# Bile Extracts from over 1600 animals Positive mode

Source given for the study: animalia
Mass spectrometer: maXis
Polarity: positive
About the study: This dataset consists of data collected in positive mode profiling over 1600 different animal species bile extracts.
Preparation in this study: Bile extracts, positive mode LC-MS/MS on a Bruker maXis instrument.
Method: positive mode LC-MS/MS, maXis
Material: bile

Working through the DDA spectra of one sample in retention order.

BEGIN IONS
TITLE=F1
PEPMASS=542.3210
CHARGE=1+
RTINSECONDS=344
184.0719 100
483.2446 91 C23H41NaO7P+ (C3H9N lost)
104.1057 35
484.2516 28
146.9816 26 C2H5NaO4P+
337.2748 12 C21H37O3+
124.9987 9
542.3275 7
185.0744 5
338.2764 4
104.0751 4
439.2214 3
258.1021 3
END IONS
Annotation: The ion is C26H50NNaO7P+. Class: Glycerophospholipids. Confidence 0.97.

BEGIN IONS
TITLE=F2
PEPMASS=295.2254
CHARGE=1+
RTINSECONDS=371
151.1108 100 C10H15O+
179.1394 36
121.1017 24 C9H13+
277.2160 23 C18H29O2+ (H2O lost)
161.1326 20 C12H17+
131.0854 19 C10H11+
95.0795 17
147.1116 16
105.0703 16 C8H9+
137.0990 15
221.1512 15
135.1125 14
163.1042 12
185.1298 12
107.0723 12
153.1225 12
129.0683 12
133.1008 11 C10H13+
165.1259 11
97.0634 11
143.0848 11 C11H11+
189.1637 11 C14H21+
107.0512 9
119.0862 9 C9H11+
167.1019 9
95.0504 9
159.1205 8
152.1184 8
147.0813 8 C10H11O+
127.1160 8
140.1143 8
278.2063 8
234.1906 7
169.1040 7
142.0768 7
145.0990 7
END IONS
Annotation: The ion is C18H31O3+. Confidence 0.99.

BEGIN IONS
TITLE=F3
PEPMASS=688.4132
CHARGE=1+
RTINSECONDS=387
184.0713 100
505.3491 48
629.3408 21 C30H55NaO10P+ (C3H9N lost)
688.4117 11 C33H64NNaO10P+ (precursor)
506.3557 9 C24H54NNaO6P+
483.3711 8
146.9801 7
630.3493 6
507.3589 6
685.4671 5
629.2508 5
353.2617 4
371.2779 4
503.3181 4
686.3987 3
429.3024 3
104.1067 3
185.0761 3
685.4385 3
END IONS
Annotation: The ion is C33H64NNaO10P+. Class: Glycerophospholipids. Confidence 0.98.

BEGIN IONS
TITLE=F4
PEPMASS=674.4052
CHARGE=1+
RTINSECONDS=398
184.0723 100
491.3326 88 C27H48NaO6+
615.3228 45 C29H53NaO10P+ (C3H9N lost)
492.3259 21 C26H47NNaO6+
489.3495 20 C30H50O3P+
146.9815 18 C2H5NaO4P+
351.2514 15
615.2625 11
616.3315 8
616.2916 7
613.3503 7 C30H55NaO9P+ (C2H7NO lost)
493.3326 6
469.3590 6
415.2060 6 C17H36O9P+
185.0759 6
345.2159 6 C16H35NaO4P+
344.2215 6 C21H30NO3+
672.4734 6
185.0358 5
470.3391 5
377.2697 4 C23H37O4+
490.3347 4
175.0940 4
343.2189 4
672.3901 4
402.1781 4
486.2618 4
183.1173 4
104.1038 4
245.2161 4
469.3286 4
205.1255 4
614.3344 4
293.2057 3
492.2382 3
617.3245 3
END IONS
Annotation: The ion is C32H62NNaO10P+. Class: Glycerophospholipids. Confidence 0.94.

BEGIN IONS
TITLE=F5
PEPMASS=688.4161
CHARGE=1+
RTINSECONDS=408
184.0734 100
505.3504 60
629.3480 35
503.3694 32
506.3553 16
146.9849 16 C4H4O4P+
630.3424 13
627.3732 12
628.3676 8
688.4231 8 C33H64NNaO10P+ (precursor)
185.0752 8
504.3890 8 C27H54NO7+
377.2229 7
686.4079 6
507.3596 6
355.2116 6 C19H31O6+
363.2513 6
627.3077 5
505.2668 5
351.2280 5
629.2346 5
148.0088 5
441.2352 5 C21H39NaO6P+
169.0999 4 C13H13+
104.1085 4
503.2985 4
686.4874 4
379.2823 4
249.1265 3
375.2798 3
391.2473 3
355.1840 3
403.1191 3
END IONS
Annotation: The ion is C33H64NNaO10P+. Class: Glycerophospholipids. Confidence 0.98.

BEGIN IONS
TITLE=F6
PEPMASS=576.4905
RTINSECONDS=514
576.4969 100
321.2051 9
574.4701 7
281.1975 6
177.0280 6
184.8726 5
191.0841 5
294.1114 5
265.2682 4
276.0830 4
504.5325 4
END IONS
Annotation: Unassigned.

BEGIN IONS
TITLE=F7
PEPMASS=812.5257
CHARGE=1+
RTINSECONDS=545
184.0735 100
158.9659 15
167.9810 13
226.9427 13
349.2341 12
216.9165 10
341.0561 10 C18H14O5P+
200.9564 10
270.9723 9
146.9745 9
294.9391 8
164.9192 8
508.2821 8 C27H43NO6P+
605.4827 7
124.9358 7
463.1982 7
254.9098 6
795.4954 6 C47H72O8P+ (NH3 lost)
98.9835 6 H4O4P+
184.0316 6
809.5381 6
651.7054 6
673.5168 6 C45H69O4+
556.1075 5
626.5408 5
517.3788 5 C32H54O3P+
134.9810 5
190.0744 5
336.9306 5
282.0602 5
END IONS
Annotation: The ion is best explained as C47H75NO8P+.
